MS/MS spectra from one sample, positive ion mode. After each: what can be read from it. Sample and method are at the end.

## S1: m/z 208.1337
84.960 (I=6), 91.054 (I=1), 102.970 (I=1), 105.070 (I=1), 107.049 (I=2) C7H7O+, 122.097 (I=1), 125.986 (I=1), 126.091 (I=1), 143.998 (I=2), 144.066 (I=1), 148.076 (I=1) C9H10NO+ (C3H8O lost), 149.060 (I=33) C9H9O2+ (C3H9N lost), 162.091 (I=3) C10H12NO+ (C2H6O lost), 162.127 (I=1), 164.107 (I=1), 176.107 (I=1) C11H14NO+ (CH4O lost), 180.102 (I=1), 184.970 (I=1), 190.086 (I=7), 190.123 (I=5) C12H16NO+ (H2O lost), 208.134 (I=100) C12H18NO2+ (precursor)
ID: Composition C12H18NO2+; not identified further. Observed at 0.7 min.

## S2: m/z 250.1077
111.044 (I=1) C6H7O2+, 124.076 (I=1) C7H10NO+, 126.055 (I=1) C6H8NO2+, 138.055 (I=1) C7H8NO2+, 141.055 (I=1) C7H9O3+, 160.111 (I=1), 163.076 (I=2) C10H11O2+ (C3H5NO2 lost), 168.066 (I=1) C8H10NO3+ (C5H6O lost), 176.071 (I=2) C10H10NO2+ (C3H6O2 lost), 176.108 (I=1) C11H14NO+ (C2H2O3 lost), 186.091 (I=2) C12H12NO+ (CH2O2 + H2O lost), 188.107 (I=2) C12H14NO+ (CH2O3 lost), 188.126 (I=2), 190.086 (I=1) C11H12NO2+ (C2H4O2 lost), 190.123 (I=1), 191.070 (I=2) C11H11O3+ (C2H5NO lost), 204.102 (I=5) C12H14NO2+ (CH2O2 lost), 204.138 (I=1), 206.117 (I=3), 214.087 (I=1) C13H12NO2+ (2 H2O lost), 218.102 (I=1), 232.098 (I=10) C13H14NO3+ (H2O lost), 232.117 (I=3), 232.135 (I=4), 232.153 (I=1), 232.171 (I=1), 233.092 (I=2), 250.107 (I=100) C13H16NO4+ (precursor)
ID: Composition C13H16NO4+; not identified further. Observed at 0.7 min.

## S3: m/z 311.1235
86.097 (I=11) C5H12N+, 110.060 (I=2) C6H8NO+, 124.076 (I=2) C7H10NO+, 136.076 (I=7) C8H10NO+, 149.060 (I=2) C9H9O2+, 176.107 (I=5) C11H14NO+, 204.103 (I=2) C12H14NO2+, 206.081 (I=2) C11H12NO3+, 230.081 (I=3) C13H12NO3+ (CH7NO3 lost), 231.113 (I=3) C13H15N2O2+ (CH4O4 lost), 232.098 (I=2) C13H14NO3+ (CH5NO3 lost), 247.109 (I=9) C13H15N2O3+ (CH2O2 + H2O lost), 248.092 (I=6) C13H14NO4+ (CH5NO2 lost), 249.088 (I=3) C12H13N2O4+ (C2H6O2 lost), 249.123 (I=8) C13H17N2O3+ (CH2O3 lost), 251.102 (I=3) C12H15N2O4+ (C2H4O2 lost), 265.083 (I=5) C12H13N2O5+ (C2H6O lost), 265.118 (I=11) C13H17N2O4+ (CH2O2 lost), 266.102 (I=2) C13H16NO5+ (CH3NO lost), 267.135 (I=6) C13H19N2O4+ (CO2 lost), 275.102 (I=11), 275.138 (I=3), 276.087 (I=7) C14H14NO5+ (H2O + NH3 lost), 293.075 (I=9), 293.113 (I=46) C14H17N2O5+ (H2O lost), 293.149 (I=11), 294.097 (I=13) C14H16NO6+ (NH3 lost), 311.124 (I=100) C14H19N2O6+ (precursor)
ID: Ion C14H19N2O6+, likely [M+H]+ of C14H18N2O6; structure open. Observed at 0.7 min.

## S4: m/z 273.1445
106.850 (I=1), 110.060 (I=2) C6H8NO+, 128.082 (I=2), 138.091 (I=2) C8H12NO+, 141.066 (I=2) C6H9N2O2+, 151.162 (I=1), 166.087 (I=22) C9H12NO2+, 170.081 (I=1) C8H12NO3+, 184.097 (I=1) C9H14NO3+ (C3H7NO2 lost), 194.081 (I=8) C10H12NO3+ (C2H9NO2 lost), 211.108 (I=2) C10H15N2O3+ (C2H6O2 lost), 212.091 (I=9) C10H14NO4+ (C2H7NO lost), 214.069 (I=2), 231.134 (I=2) C10H19N2O4+ (C2H2O lost), 255.097 (I=3), 255.133 (I=15), 273.144 (I=100) C12H21N2O5+ (precursor)
ID: Composition C12H21N2O5+; not identified further. Observed at 0.9 min.

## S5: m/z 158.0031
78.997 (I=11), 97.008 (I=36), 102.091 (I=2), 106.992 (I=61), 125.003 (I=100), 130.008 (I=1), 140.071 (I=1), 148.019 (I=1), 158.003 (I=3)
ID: No confident match or formula. Observed at 0.9 min.

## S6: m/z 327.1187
98.984 (I=22), 109.065 (I=4) C7H9O+, 121.065 (I=3) C8H9O+, 136.076 (I=2) C8H10NO+, 150.056 (I=3) C8H8NO2+, 154.050 (I=3) C7H8NO3+, 161.059 (I=3) C10H9O2+, 180.066 (I=3) C9H10NO3+, 206.083 (I=3), 207.077 (I=4) C10H11N2O3+, 218.082 (I=3) C12H12NO3+, 220.097 (I=5) C12H14NO3+, 237.124 (I=3) C12H17N2O3+ (C2H2O4 lost), 246.075 (I=3) C13H12NO4+ (CH7NO3 lost), 253.083 (I=15) C11H13N2O5+ (C3H6O2 lost), 263.102 (I=14), 264.087 (I=8) C13H14NO5+ (CH5NO2 lost), 265.117 (I=3), 266.102 (I=3) C13H16NO5+ (CH3NO2 lost), 273.087 (I=10) C14H13N2O4+ (3 H2O lost), 281.072 (I=3), 281.113 (I=14) C13H17N2O5+ (CH2O2 lost), 291.096 (I=27), 309.069 (I=8), 309.107 (I=51) C14H17N2O6+ (H2O lost), 309.147 (I=9), 310.093 (I=12) C14H16NO7+ (NH3 lost), 327.119 (I=100) C14H19N2O7+ (precursor)
ID: Composition C14H19N2O7+; not identified further. Observed at 1.0 min.

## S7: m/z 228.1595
84.081 (I=1), 96.081 (I=2) C6H10N+, 98.096 (I=1), 105.070 (I=1), 108.081 (I=1), 123.945 (I=1), 128.951 (I=1), 146.962 (I=1), 163.940 (I=4), 168.065 (I=1), 168.102 (I=1), 181.951 (I=2), 182.117 (I=3) C10H16NO2+ (C2H6O lost), 186.956 (I=2), 192.102 (I=1), 192.138 (I=1), 210.040 (I=1), 210.075 (I=2), 210.113 (I=2), 210.149 (I=20) C12H20NO2+ (H2O lost), 228.160 (I=100) C12H22NO3+ (precursor)
ID: Composition C12H22NO3+; not identified further. Observed at 1.0 min.

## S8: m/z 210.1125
82.992 (I=1), 87.044 (I=1), 94.065 (I=1), 96.942 (I=1), 105.034 (I=1), 118.050 (I=1), 146.096 (I=1), 148.076 (I=1), 151.039 (I=8) C8H7O3+ (C3H9N lost), 164.071 (I=7) C9H10NO2+ (C2H6O lost), 164.107 (I=2), 166.086 (I=4) C9H12NO2+ (C2H4O lost), 178.979 (I=1), 182.045 (I=1), 182.081 (I=1), 186.965 (I=1), 192.065 (I=15), 192.102 (I=47) C11H14NO2+ (H2O lost), 210.113 (I=100) C11H16NO3+ (precursor)
ID: Composition C11H16NO3+; not identified further. Observed at 1.0 min.

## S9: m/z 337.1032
131.049 (I=5) C9H7O+, 151.076 (I=4) C9H11O2+, 164.071 (I=5) C9H10NO2+, 173.096 (I=4) C12H13O+, 176.091 (I=5), 195.065 (I=4) C10H11O4+, 230.081 (I=4) C13H12NO3+, 232.100 (I=4), 273.085 (I=6) C11H15NO7+•, 275.139 (I=5), 291.097 (I=20) C14H15N2O5+ (CH2O2 lost), 291.130 (I=4), 301.080 (I=7), 301.117 (I=4), 305.002 (I=4), 319.094 (I=24) C15H15N2O6+ (H2O lost), 319.129 (I=22), 319.162 (I=4), 320.112 (I=4), 337.102 (I=100) C15H17N2O7+ (precursor)
ID: Composition C15H17N2O7+; not identified further. This ion alone may not settle the call. Observed at 1.1 min.

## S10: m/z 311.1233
80.956 (I=1), 110.060 (I=1), 143.085 (I=2), 164.071 (I=1), 168.065 (I=1), 176.072 (I=2), 203.119 (I=2), 204.102 (I=2), 229.097 (I=2), 230.083 (I=2), 231.113 (I=7) C13H15N2O2+ (CH4O4 lost), 232.096 (I=2), 247.107 (I=8) C13H15N2O3+ (CH2O2 + H2O lost), 248.091 (I=2), 249.123 (I=6) C13H17N2O3+ (CH2O3 lost), 265.082 (I=6) C12H13N2O5+ (C2H6O lost), 265.119 (I=9) C13H17N2O4+ (CH2O2 lost), 266.103 (I=2), 267.134 (I=2), 275.067 (I=3), 275.103 (I=19) C14H15N2O4+ (2 H2O lost), 276.088 (I=3) C14H14NO5+ (H2O + NH3 lost), 283.129 (I=1), 293.077 (I=6), 293.113 (I=56) C14H17N2O5+ (H2O lost), 293.146 (I=3), 294.099 (I=3) C14H16NO6+ (NH3 lost), 311.124 (I=100) C14H19N2O6+ (precursor)
ID: Ion C14H19N2O6+, likely [M+H]+ of C14H18N2O6; structure open. Observed at 1.1 min.
Ranked candidates for C14H18N2O6 [M+H]+: 0.14 O=C(O)CCCNC1=CC(=O)C(NCCCC(=O)O)=CC1=O; 0.06 O=C(O)CCCCNC=CC1=CC(C(=O)O)=NC(C(=O)O)C1 (in silico); 0.80 not listed

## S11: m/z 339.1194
95.049 (I=3) C6H7O+, 110.060 (I=3) C6H8NO+, 111.045 (I=3) C6H7O2+, 122.166 (I=3), 124.077 (I=3) C7H10NO+, 132.080 (I=3) C9H10N+, 159.080 (I=3) C11H11O+, 162.091 (I=3) C10H12NO+, 173.096 (I=3) C12H13O+, 176.070 (I=3) C10H10NO2+, 177.091 (I=3) C11H13O2+, 204.103 (I=4) C12H14NO2+, 259.071 (I=4) C13H11N2O4+ (C2H8O3 lost), 259.109 (I=4) C14H15N2O3+ (CH4O4 lost), 275.102 (I=7) C11H17NO7+•, 277.120 (I=4) C14H17N2O4+ (CH2O3 lost), 279.098 (I=4) C13H15N2O5+ (C2H4O2 lost), 293.113 (I=18) C14H17N2O5+ (CH2O2 lost), 303.097 (I=16) C15H15N2O5+ (2 H2O lost), 303.129 (I=6), 304.047 (I=3), 304.081 (I=4) C15H14NO6+ (H2O + NH3 lost), 321.071 (I=6), 321.108 (I=62) C15H17N2O6+ (H2O lost), 321.145 (I=12), 322.093 (I=11) C15H16NO7+ (NH3 lost), 323.000 (I=3), 339.118 (I=100) C15H19N2O7+ (precursor)
ID: Ion C15H19N2O7+, likely [M+H]+ of C15H18N2O7; structure open. Observed at 1.1 min.

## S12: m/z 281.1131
114.093 (I=2) C6H12NO+, 120.079 (I=2), 133.065 (I=2) C9H9O+, 133.102 (I=2) C10H13+, 140.071 (I=2) C7H10NO2+, 147.081 (I=2) C10H11O+, 166.085 (I=2), 175.111 (I=2), 189.055 (I=2) C11H9O3+ (C2H8N2O2 lost), 190.087 (I=2) C11H12NO2+ (C2H5NO3 lost), 191.082 (I=2) C10H11N2O2+ (C3H6O3 lost), 211.269 (I=2), 217.098 (I=2) C12H13N2O2+ (CH2O2 + H2O lost), 218.082 (I=2) C12H12NO3+ (CH5NO2 lost), 219.114 (I=6) C12H15N2O2+ (CH2O3 lost), 221.093 (I=2) C11H13N2O3+ (C2H4O2 lost), 229.978 (I=2), 235.109 (I=3), 236.092 (I=2) C12H14NO4+ (CH3NO lost), 237.124 (I=3) C12H17N2O3+ (CO2 lost), 245.092 (I=7) C13H13N2O3+ (2 H2O lost), 245.129 (I=11), 249.799 (I=2), 263.069 (I=3), 263.103 (I=28) C13H15N2O4+ (H2O lost), 263.137 (I=14), 264.087 (I=8) C13H14NO5+ (NH3 lost), 281.114 (I=100) C13H17N2O5+ (precursor)
ID: Composition C13H17N2O5+; not identified further. Observed at 1.2 min.

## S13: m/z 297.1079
107.085 (I=3) C8H11+, 119.085 (I=3) C9H11+, 124.076 (I=4) C7H10NO+, 147.044 (I=4) C9H7O2+, 148.076 (I=3) C9H10NO+, 151.087 (I=3) C8H11N2O+, 164.070 (I=4) C9H10NO2+, 178.085 (I=3), 190.086 (I=10) C11H12NO2+, 205.100 (I=4), 217.104 (I=12), 218.082 (I=4) C12H12NO3+ (CH5NO3 lost), 233.093 (I=4) C12H13N2O3+ (CH2O2 + H2O lost), 234.077 (I=6) C12H12NO4+ (CH5NO2 lost), 234.113 (I=5), 235.108 (I=6) C12H15N2O3+ (CH2O3 lost), 237.088 (I=5) C11H13N2O4+ (C2H4O2 lost), 251.102 (I=14) C12H15N2O4+ (CH2O2 lost), 253.117 (I=4), 261.086 (I=12), 261.122 (I=12), 262.069 (I=5), 279.098 (I=61) C13H15N2O5+ (H2O lost), 279.133 (I=30), 280.081 (I=13) C13H14NO6+ (NH3 lost), 281.052 (I=3), 283.030 (I=5), 297.107 (I=100) C13H17N2O6+ (precursor)
ID: Composition C13H17N2O6+; not identified further. Observed at 1.2 min.

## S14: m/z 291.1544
79.054 (I=4), 88.076 (I=14) C4H10NO+, 109.065 (I=4) C7H9O+, 110.060 (I=5) C6H8NO+, 137.071 (I=31) C7H9N2O+, 140.070 (I=4) C7H10NO2+, 151.087 (I=8) C8H11N2O+, 169.097 (I=80) C8H13N2O2+, 170.082 (I=4), 179.082 (I=86) C9H11N2O2+, 181.097 (I=23) C9H13N2O2+, 193.097 (I=100) C10H13N2O2+ (C2H10O4 lost), 211.108 (I=49) C10H15N2O3+ (C2H8O3 lost), 231.134 (I=5) C10H19N2O4+ (C2H4O2 lost), 249.145 (I=49) C10H21N2O5+ (C2H2O lost), 267.885 (I=4), 273.086 (I=13), 273.121 (I=5)
ID: Ion C12H23N2O6+, likely [M+H]+ of C12H22N2O6; structure open. Observed at 1.2 min.

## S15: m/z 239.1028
89.060 (I=29) C4H9O2+, 93.070 (I=4) C7H9+, 95.086 (I=4) C7H11+, 105.034 (I=12) C7H5O+, 109.065 (I=3) C7H9O+, 109.101 (I=3) C8H13+, 119.086 (I=3) C9H11+, 121.065 (I=4) C8H9O+, 123.044 (I=3) C7H7O2+, 133.086 (I=15), 140.070 (I=3) C7H10NO2+ (C4H5NO2 lost), 140.186 (I=3), 150.056 (I=3) C8H8NO2+ (C3H7NO2 lost), 163.076 (I=15) C10H11O2+ (CH4N2O2 lost), 169.896 (I=3), 175.074 (I=3), 175.088 (I=4), 177.102 (I=4) C10H13N2O+ (CH2O3 lost), 178.050 (I=4) C9H8NO3+ (C2H7NO lost), 193.099 (I=17), 203.046 (I=4), 203.082 (I=13) C11H11N2O2+ (2 H2O lost), 204.066 (I=3) C11H10NO3+ (H2O + NH3 lost), 211.108 (I=3) C10H15N2O3+ (CO lost), 221.057 (I=11), 221.093 (I=63) C11H13N2O3+ (H2O lost), 221.129 (I=13), 239.103 (I=100) C11H15N2O4+ (precursor)
ID: Ion C11H15N2O4+, likely [M+H]+ of C11H14N2O4; structure open. Observed at 1.2 min.
Ranked candidates for C11H14N2O4 [M+H]+: 0.15 O=C(O)CCCc1cnc(CCC(=O)O)cn1 (in silico); 0.04 3-[5-(2-carboxyethyl)-6-methylpyrazin-2-yl]propanoic acid, Cc1nc(CCC(=O)O)cnc1CCC(=O)O; 0.81 not listed

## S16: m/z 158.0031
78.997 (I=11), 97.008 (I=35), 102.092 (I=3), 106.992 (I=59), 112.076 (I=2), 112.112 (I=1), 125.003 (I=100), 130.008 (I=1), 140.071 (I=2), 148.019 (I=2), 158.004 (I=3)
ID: No annotation. Observed at 1.2 min.

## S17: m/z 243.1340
96.081 (I=3) C6H10N+, 100.112 (I=7) C6H14N+, 105.070 (I=2) C8H9+, 110.060 (I=2) C6H8NO+, 114.128 (I=2) C7H16N+, 116.070 (I=4) C5H10NO2+, 119.086 (I=2) C9H11+, 124.075 (I=3) C7H10NO+, 137.060 (I=3) C8H9O2+, 140.070 (I=4) C7H10NO2+, 151.039 (I=3) C8H7O3+ (C3H12N2O lost), 152.107 (I=2) C9H14NO+ (C2H5NO3 lost), 157.098 (I=2), 169.133 (I=2), 179.069 (I=4), 180.066 (I=2) C9H10NO3+ (C2H9NO lost), 181.133 (I=7) C10H17N2O+ (CH2O3 lost), 184.098 (I=3) C9H14NO3+ (C2H5NO lost), 197.043 (I=2), 197.165 (I=2), 201.123 (I=4) C9H17N2O3+ (C2H2O lost), 225.124 (I=4) C11H17N2O3+ (H2O lost), 225.160 (I=2), 226.071 (I=2), 243.134 (I=100) C11H19N2O4+ (precursor)
ID: Best ion formula, uncertain: C11H19N2O4+. Observed at 1.3 min.

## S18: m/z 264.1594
84.105 (I=1), 103.039 (I=1), 105.070 (I=1), 134.081 (I=1), 144.066 (I=51) C6H10NO3+, 179.036 (I=1), 190.071 (I=8), 246.076 (I=1), 246.113 (I=3), 264.160 (I=100) C15H22NO3+ (precursor)
ID: Composition C15H22NO3+; not identified further. Observed at 1.3 min.

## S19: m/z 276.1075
83.900 (I=2), 85.029 (I=8) C4H5O2+, 96.044 (I=4), 98.060 (I=9) C5H8NO+, 99.044 (I=2), 109.028 (I=3), 126.055 (I=20) C6H8NO2+, 138.055 (I=100) C7H8NO2+, 144.066 (I=17) C6H10NO3+, 168.066 (I=19) C8H10NO3+, 186.076 (I=15) C8H12NO4+ (C3H6O3 lost), 232.276 (I=2), 234.952 (I=3), 241.070 (I=7), 256.266 (I=2)
ID: Composition C11H18NO7+; not identified further. Observed at 1.5 min.

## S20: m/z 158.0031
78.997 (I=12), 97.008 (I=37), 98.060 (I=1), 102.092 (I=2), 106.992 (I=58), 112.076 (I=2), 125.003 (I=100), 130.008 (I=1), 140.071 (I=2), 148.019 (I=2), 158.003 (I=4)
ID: No confident match or formula. Observed at 1.5 min.

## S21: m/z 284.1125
75.894 (I=3), 89.060 (I=7) C4H9O2+, 96.045 (I=3) C5H6NO+, 133.086 (I=5) C6H13O3+, 151.075 (I=3) C9H11O2+, 152.071 (I=3) C8H10NO2+, 165.092 (I=4) C10H13O2+, 175.075 (I=16) C11H11O2+, 178.087 (I=11) C10H12NO2+, 193.087 (I=4) C11H13O3+ (C2H5NO3 lost), 194.118 (I=3) C11H16NO2+ (C2H2O4 lost), 220.097 (I=6) C12H14NO3+ (CH2O2 + H2O lost), 224.092 (I=13) C11H14NO4+ (C2H4O2 lost), 238.071 (I=6) C11H12NO5+ (C2H6O lost), 238.108 (I=27) C12H16NO4+ (CH2O2 lost), 239.149 (I=13), 248.094 (I=4), 266.066 (I=5), 266.102 (I=11) C13H16NO5+ (H2O lost), 266.174 (I=4), 284.113 (I=100) C13H18NO6+ (precursor)
ID: Ion C13H18NO6+, likely [M+H]+ of C13H17NO6; structure open. Observed at 1.6 min.

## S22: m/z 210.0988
87.044 (I=1) C4H7O2+, 123.006 (I=1), 126.066 (I=4) C5H8N3O+ (C3H4N2O lost), 136.076 (I=1), 137.097 (I=1), 140.974 (I=1), 151.039 (I=2), 154.061 (I=3) C6H8N3O2+ (C2H4N2 lost), 164.070 (I=2), 164.142 (I=1), 169.038 (I=1), 186.965 (I=2), 192.065 (I=5) C8H8N4O2+•, 192.102 (I=9), 192.138 (I=1), 193.061 (I=1), 195.075 (I=17) C7H9N5O2+•, 210.098 (I=100) C8H12N5O2+ (precursor)
ID: Ion C8H12N5O2+, likely [M+H]+ of C8H11N5O2; structure open. Observed at 1.8 min.
Ranked candidates for C8H11N5O2 [M+H]+: 0.08 8-hydroxy-6-imino-1,3,9-trimethylpurin-2-one, Cn1c(=N)c2nc(O)n(C)c2n(C)c1=O; 0.06 2-amino-6-methoxy-7,9-dimethylpurin-8-one, COc1nc(N)nc2c1n(C)c(=O)n2C; 0.04 8-Aminocaffeine, Cn1c(=O)c2c(nc(N)n2C)n(C)c1=O; 0.03 Cn1c(=O)c2c(nc(O)n2C)n(C)c1=N (in silico); 0.79 not listed

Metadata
Source given for the study: environmental samples
MS platform: Q-Exactive
Preparation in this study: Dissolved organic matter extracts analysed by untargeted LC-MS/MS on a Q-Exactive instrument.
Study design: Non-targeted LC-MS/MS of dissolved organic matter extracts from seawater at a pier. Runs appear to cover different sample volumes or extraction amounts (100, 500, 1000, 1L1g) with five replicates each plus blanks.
Method: Q-Exactive LC-MS/MS
Material: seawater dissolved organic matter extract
Dataset: DOM Scripps Pier - 02162016
Keywords: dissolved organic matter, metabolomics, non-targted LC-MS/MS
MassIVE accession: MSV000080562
